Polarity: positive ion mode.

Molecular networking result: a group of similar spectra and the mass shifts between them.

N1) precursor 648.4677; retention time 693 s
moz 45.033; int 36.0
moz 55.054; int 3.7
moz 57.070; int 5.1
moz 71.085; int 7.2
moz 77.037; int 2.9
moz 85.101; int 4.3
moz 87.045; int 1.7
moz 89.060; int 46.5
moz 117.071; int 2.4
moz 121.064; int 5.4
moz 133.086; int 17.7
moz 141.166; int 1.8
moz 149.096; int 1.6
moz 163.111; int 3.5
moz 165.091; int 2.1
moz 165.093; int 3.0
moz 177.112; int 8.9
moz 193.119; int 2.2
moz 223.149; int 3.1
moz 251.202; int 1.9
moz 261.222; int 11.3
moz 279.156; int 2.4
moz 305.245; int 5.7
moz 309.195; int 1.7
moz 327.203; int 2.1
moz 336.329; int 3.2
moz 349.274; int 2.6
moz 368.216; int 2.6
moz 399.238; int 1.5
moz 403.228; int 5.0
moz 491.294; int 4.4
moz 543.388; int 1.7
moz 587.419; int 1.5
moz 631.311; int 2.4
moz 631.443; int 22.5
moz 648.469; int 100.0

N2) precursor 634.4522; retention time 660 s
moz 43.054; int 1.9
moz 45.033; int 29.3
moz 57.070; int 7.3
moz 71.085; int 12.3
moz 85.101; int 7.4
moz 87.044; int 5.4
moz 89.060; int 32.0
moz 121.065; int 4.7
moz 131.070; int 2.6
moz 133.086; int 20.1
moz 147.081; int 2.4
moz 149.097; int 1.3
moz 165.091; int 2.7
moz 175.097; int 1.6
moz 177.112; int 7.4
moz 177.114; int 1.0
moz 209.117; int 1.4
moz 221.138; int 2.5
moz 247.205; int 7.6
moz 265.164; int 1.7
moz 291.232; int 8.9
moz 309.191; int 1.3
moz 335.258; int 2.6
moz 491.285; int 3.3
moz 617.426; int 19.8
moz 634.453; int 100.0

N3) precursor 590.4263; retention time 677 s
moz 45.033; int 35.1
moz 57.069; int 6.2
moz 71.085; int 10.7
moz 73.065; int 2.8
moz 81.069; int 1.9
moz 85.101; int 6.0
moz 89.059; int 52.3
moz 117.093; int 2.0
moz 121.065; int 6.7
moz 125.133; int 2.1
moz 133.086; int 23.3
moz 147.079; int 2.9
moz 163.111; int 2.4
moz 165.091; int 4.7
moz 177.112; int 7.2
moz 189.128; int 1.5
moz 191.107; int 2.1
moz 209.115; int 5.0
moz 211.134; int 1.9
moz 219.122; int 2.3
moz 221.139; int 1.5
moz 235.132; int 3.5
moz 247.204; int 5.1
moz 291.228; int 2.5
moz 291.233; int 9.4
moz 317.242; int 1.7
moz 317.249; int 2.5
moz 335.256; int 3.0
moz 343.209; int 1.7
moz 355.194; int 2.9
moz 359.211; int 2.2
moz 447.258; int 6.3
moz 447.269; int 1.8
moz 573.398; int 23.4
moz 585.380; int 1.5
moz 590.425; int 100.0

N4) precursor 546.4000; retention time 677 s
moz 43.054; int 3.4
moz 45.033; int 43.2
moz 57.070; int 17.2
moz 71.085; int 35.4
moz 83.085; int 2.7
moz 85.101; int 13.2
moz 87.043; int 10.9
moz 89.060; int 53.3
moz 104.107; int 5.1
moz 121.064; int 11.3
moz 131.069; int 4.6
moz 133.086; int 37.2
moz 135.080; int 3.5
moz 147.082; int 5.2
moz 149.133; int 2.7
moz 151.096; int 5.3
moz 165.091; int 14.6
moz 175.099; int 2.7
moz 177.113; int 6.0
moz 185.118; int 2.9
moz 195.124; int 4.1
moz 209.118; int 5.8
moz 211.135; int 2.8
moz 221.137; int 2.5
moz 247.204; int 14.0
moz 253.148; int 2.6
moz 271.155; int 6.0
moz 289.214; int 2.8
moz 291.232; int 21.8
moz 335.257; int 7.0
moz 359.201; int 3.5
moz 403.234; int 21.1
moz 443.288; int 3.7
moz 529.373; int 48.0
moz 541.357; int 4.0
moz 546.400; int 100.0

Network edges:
N2 vs N4: delta m/z 88.052, +C4H8O2
N1 vs N2: delta m/z 14.016, +CH2
N2 vs N3: delta m/z 44.026, +C2H4O

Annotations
N2: C33H60O10, [M+NH4]+: Nonoxynol-9 or an isomer (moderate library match). C(COCCOCCOCCOCCOc1ccc(CCCCCCCCC)cc1)OCCOCCOCCOCCO
N4: The ion is C29H56NO8+.
N1: analog of N2 with +CH2: C34H62O10 as [M+NH4]+ (level 3). Likely change: one more CH2 (methylated form or homolog).
N3: Likely formula C31H56O9 ([M+NH4]+, ion C31H60NO9+).
